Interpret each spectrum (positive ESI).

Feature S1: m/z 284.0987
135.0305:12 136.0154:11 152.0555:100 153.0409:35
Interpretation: Likely formula C10H13N5O5 ([M+H]+, ion C10H14N5O5+). Likely class: Purine nucleosides. (p = 0.99). Retention time: 0.4 min.
Possible structures for C10H13N5O5 [M+H]+ (probability): 0.43 Guanosine, Nc1nc2c(ncn2C2OC(CO)C(O)C2O)c(=O)[nH]1; 0.57 something else
Annotated peaks: 135.0305 C5H3N4O+; 136.0154 C7H4O3+•; 152.0555 C4H10NO5+; 153.0409 C5H5N4O2+

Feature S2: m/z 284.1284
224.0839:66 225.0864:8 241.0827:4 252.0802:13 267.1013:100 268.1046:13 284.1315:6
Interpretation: Ion formula C17H18NO3+; adduct and structure open. (p = 0.99). Retention time: 3.8 min.
Annotated peaks: 224.0839 C15H12O2+•; 267.1013 C17H15O3+ (loss of NH3); 284.1315 precursor

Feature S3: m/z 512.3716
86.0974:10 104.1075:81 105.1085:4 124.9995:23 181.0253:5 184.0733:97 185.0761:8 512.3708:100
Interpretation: Ion formula C25H55NO7P+; adduct and structure open. Likely class: Glycerophospholipids. (p = 0.99). Retention time: 7.0 min.
Annotated peaks: 86.0974 C5H12N+; 104.1075 C5H14NO+; 124.9995 C2H6O4P+; 181.0253 C5H10O5P+; 512.3708 precursor

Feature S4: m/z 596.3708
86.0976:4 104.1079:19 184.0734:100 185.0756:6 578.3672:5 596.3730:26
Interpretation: [M+H]+ of LPC 24:6, C32H54NO7P (rule-based lipid annotation). Retention time: 7.2 min.
Annotated peaks: 104.1079 C5H14NO+; 596.3730 precursor

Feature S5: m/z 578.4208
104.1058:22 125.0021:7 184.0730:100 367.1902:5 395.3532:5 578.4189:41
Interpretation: Level 3: LPC 22:1 | C30H60NO7P | [M+H]+. Retention time: 8.4 min.
Annotated peaks: 367.1902 C16H32O7P+; 395.3532 C25H47O3+; 578.4189 precursor

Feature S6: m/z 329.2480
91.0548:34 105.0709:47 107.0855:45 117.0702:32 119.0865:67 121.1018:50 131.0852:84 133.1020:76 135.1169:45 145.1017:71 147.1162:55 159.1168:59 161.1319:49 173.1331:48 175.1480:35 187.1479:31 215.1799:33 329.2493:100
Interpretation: Ion formula C22H33O2+; adduct and structure open. Likely class: Fatty Acyls. (p = 1.00). Retention time: 8.4 min.
Annotated peaks: 91.0548 C7H7+; 105.0709 C8H9+; 107.0855 C8H11+; 117.0702 C9H9+; 119.0865 C9H11+; 121.1018 C9H13+; 131.0852 C10H11+; 133.1020 C10H13+; 135.1169 C10H15+; 145.1017 C11H13+; 147.1162 C11H15+; 159.1168 C12H15+; 161.1319 C12H17+; 173.1331 C13H17+; 175.1480 C13H19+; 187.1479 C14H19+; 215.1799 C16H23+; 329.2493 precursor

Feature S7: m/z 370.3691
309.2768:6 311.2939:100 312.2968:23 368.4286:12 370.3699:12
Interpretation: Ion formula C23H48NO2+; adduct and structure open. (p = 0.99). Retention time: 8.6 min.
Annotated peaks: 311.2939 C20H39O2+ (loss of C3H9N); 370.3699 precursor

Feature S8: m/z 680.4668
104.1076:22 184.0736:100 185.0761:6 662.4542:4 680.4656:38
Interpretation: Level 3: PC O-30:6 | C38H66NO7P | [M+H]+. Retention time: 8.7 min.
Annotated peaks: 104.1076 C5H14NO+; 662.4542 C38H65NO6P+ (loss of H2O); 680.4656 precursor

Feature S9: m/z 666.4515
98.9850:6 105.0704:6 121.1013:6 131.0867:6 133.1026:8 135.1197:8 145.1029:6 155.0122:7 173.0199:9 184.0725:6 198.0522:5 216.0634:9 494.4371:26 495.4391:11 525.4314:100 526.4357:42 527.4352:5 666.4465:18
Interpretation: Ion formula C37H65NO7P+; adduct and structure open. (p = 0.92). Retention time: 9.2 min.
Annotated peaks: 98.9850 H4O4P+; 105.0704 C8H9+; 121.1013 C9H13+; 198.0522 C5H13NO5P+; 216.0634 C5H15NO6P+; 494.4371 C34H56NO+; 525.4314 C35H57O3+; 666.4465 precursor

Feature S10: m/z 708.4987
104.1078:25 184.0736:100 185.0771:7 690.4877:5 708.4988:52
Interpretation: ether phosphatidylcholine; PC O-32:6; C40H70NO7P; [M+H]+. Retention time: 9.3 min.
Annotated peaks: 104.1078 C5H14NO+; 690.4877 C40H69NO6P+ (loss of H2O); 708.4988 precursor

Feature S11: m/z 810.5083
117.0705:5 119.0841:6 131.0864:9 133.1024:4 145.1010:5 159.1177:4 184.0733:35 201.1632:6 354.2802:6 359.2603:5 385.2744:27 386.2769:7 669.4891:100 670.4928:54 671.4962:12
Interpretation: Ion formula C47H73NO8P+; adduct and structure open. Likely class: Glycerophospholipids. (p = 0.97). Retention time: 9.8 min.
Annotated peaks: 117.0705 C9H9+; 131.0864 C10H11+; 145.1010 C11H13+; 159.1177 C12H15+; 201.1632 C15H21+; 354.2802 C24H36NO+; 385.2744 C25H37O3+; 669.4891 C45H65O4+

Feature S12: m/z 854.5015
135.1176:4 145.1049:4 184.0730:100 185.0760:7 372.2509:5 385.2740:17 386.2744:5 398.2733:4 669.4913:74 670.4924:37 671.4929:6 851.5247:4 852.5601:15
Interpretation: [M+H]+ of PS 42:11, C48H72NO10P (rule-based lipid annotation). Retention time: 9.9 min.
Annotated peaks: 135.1176 C10H15+; 372.2509 C16H39NO6P+; 385.2740 C25H37O3+

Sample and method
Source given for the study: food metagenome
Instrument: maXis
Study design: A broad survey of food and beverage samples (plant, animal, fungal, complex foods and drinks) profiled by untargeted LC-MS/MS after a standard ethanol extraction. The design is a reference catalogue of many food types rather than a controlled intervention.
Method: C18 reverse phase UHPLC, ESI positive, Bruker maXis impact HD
Material: Smelt_raw
Extract: ethanol-water (19:1)
Setting: solid material, frozen
Project: GFOP - Food - Beverage - Data set 1
